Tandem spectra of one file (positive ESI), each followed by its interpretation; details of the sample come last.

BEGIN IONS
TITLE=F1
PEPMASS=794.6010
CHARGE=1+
173.0796 15 C8H13O4+
184.0739 100 C5H15NO4P+
190.9041 11
223.0903 6
284.1199 8
295.0925 7 C11H20O7P+
299.0587 8
341.1399 8
414.2349 7
436.2073 7
452.1852 7
691.4467 6
792.0775 6
794.6118 6 C46H85NO7P+ (precursor)
END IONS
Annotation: Level 3: PC O-38:5 | C46H84NO7P | [M+H]+. Retention time: 557 s.

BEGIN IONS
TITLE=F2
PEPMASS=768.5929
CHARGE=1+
129.0365 8
184.0731 100 C5H15NO4P+
185.0777 33
301.2330 7
310.1786 7
412.2487 10
418.2062 7
427.8643 6
450.0079 7
484.2971 6
552.7313 7
680.9867 8
683.0095 8
701.5724 6
END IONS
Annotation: [M+H]+ of PC O-36:4, C44H82NO7P (rule-based lipid annotation). Retention time: 443 s.

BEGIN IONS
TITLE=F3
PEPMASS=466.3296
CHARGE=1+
98.9841 5 H4O4P+
112.1118 4
113.0008 4 CH6O4P+
142.0246 6
155.0161 4
191.0525 4
269.2841 4
294.3159 100 C20H40N+
295.2096 4
295.3179 20
312.3238 21 C20H42NO+
313.3205 8
392.2972 7
466.3300 5 C23H49NO6P+ (precursor)
END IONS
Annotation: Ion C23H49NO6P+, likely [M+H]+ of C23H48NO6P; structure open. (p = 0.94). Retention time: 402 s.
Ranked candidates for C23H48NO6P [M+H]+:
- CCCCCCCCC=CCCCCCCCCNCCOP(=O)(O)OCC(O)CO (in silico) (0.09)
- other (0.91)

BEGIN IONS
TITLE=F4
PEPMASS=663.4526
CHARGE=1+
383.1435 10 C22H24O4P+
439.2014 36 C26H32O4P+
440.2096 16
495.2668 100 C30H40O4P+
496.2713 35
497.2733 4
551.3275 58 C34H48O4P+
552.3326 25
553.3300 5
607.3882 32 C38H56O4P+ (C4H8 lost)
608.3896 7
663.4540 7 C42H64O4P+ (precursor)
END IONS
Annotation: Level 2: Tris(2,4-di-tert-butylphenyl)phosphate | C42H63O4P | [M+H]+ | CC(C)(C)c1ccc(OP(=O)(Oc2ccc(C(C)(C)C)cc2C(C)(C)C)Oc2ccc(C(C)(C)C)cc2C(C)(C)C)c(C(C)(C)C)c1. Retention time: 622 s.

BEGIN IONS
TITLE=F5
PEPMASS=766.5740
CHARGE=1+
172.8848 9
184.0744 100
190.9050 9
281.1479 8
293.2007 9
310.3180 11
353.1368 8
368.3918 9 C24H50NO+
401.1792 8
416.0408 9
417.0601 8
535.4631 8
711.2725 8
717.2936 8
END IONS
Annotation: Level 3: PC O-36:5 | C44H80NO7P | [M+H]+. Sum composition; the individual chains are not resolved. Retention time: 543 s.

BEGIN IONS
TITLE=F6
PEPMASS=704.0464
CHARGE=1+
336.0353 13
394.9259 15
459.7984 10
524.8745 10 C7HClF3N2O20+
578.8095 13
600.7538 12
600.9237 11
602.0184 35
603.0126 12
605.2467 10
621.9819 10 C17H12ClF3N3O17+ (C2H10O3 lost)
643.9477 12
644.0140 100 C18H18ClF3NO19+ (CH4N2O lost)
645.0068 14 C17H17ClF3N2O19+ (C2H5NO lost)
END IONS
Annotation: Formula only (level 4): C19H21ClF3N3O20, [M+H]+. Retention time: 188 s.

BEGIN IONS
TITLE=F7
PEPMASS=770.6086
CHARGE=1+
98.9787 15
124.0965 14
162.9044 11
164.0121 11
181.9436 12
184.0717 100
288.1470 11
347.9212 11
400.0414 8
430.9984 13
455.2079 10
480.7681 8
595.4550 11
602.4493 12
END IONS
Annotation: Lipid: PC O-36:3 (C44H84NO7P, [M+H]+). Retention time: 564 s.

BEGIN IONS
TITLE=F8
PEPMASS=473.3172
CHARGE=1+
138.9887 4
174.9062 5
199.0223 5
249.0675 39 C13H14O3P+
250.0720 7
305.1312 89 C17H22O3P+
306.1327 19
360.7757 4
361.1924 100 C21H30O3P+
361.3198 4
361.4197 5
362.1992 16
417.2562 6 C25H38O3P+ (C4H8 lost)
471.3383 4
END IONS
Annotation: Ion C29H46O3P+, likely [M+H]+ of C29H45O3P; structure open. Class: Benzene and substituted derivatives. (p = 0.91). Retention time: 509 s.
Ranked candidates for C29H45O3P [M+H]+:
- CC(C)(C)c1ccc(OP(C)(=O)Oc2ccc(C(C)(C)C)cc2C(C)(C)C)c(C(C)(C)C)c1 (0.25)
- bis(2,4-ditert-butylphenyl) methyl phosphite, COP(Oc1ccc(C(C)(C)C)cc1C(C)(C)C)Oc1ccc(C(C)(C)C)cc1C(C)(C)C (0.14)
- Cc1cc(C(C)(C)C)c(OP(O)Oc2ccc(C(C)(C)C)cc2C(C)(C)C)c(C(C)(C)C)c1 (0.11)
- other (0.50)

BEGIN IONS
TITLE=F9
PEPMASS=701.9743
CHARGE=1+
391.0987 9
460.7525 16
499.9921 7
542.9009 4
545.8392 10 C10H6BrKNO18+
586.0759 6
602.0194 17 C19H22BrFNO15+ (CHKO3 lost)
619.9370 8
623.1099 5
631.1139 10
636.6882 4
644.0066 100 C20H23BrNO18+ (FK lost)
665.9898 6
685.9716 10
END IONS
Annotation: Ion C20H23BrFKNO18+; neutral C20H23BrFNO18, RDBE 9; structure open. Retention time: 118 s.

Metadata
Organism: Oculina patagonica
Acquired on: maXis
Study design: Oculina patagonica corals and the pathogens Vibrio mediterranei and Vibrio coralliilyticus were studied alone and together, in petri-dish cultures and in coral experiments at 20 and 28 °C. Corals were uninfected, infected, or exposed to vibrios enclosed in dialysis membranes. The aim was to see how Vibrio competition changes coral metabolomes.
Sample: method: C18 reversed phase, ESI positive, maXis Q-TOF; treatment: V. coralliilyticus alone in membrane; setting: 20 °C; material: coral tissue
Title: Metabolomes from O. patagonica - V. mediterranei - V. coralliilyticus co-cultures
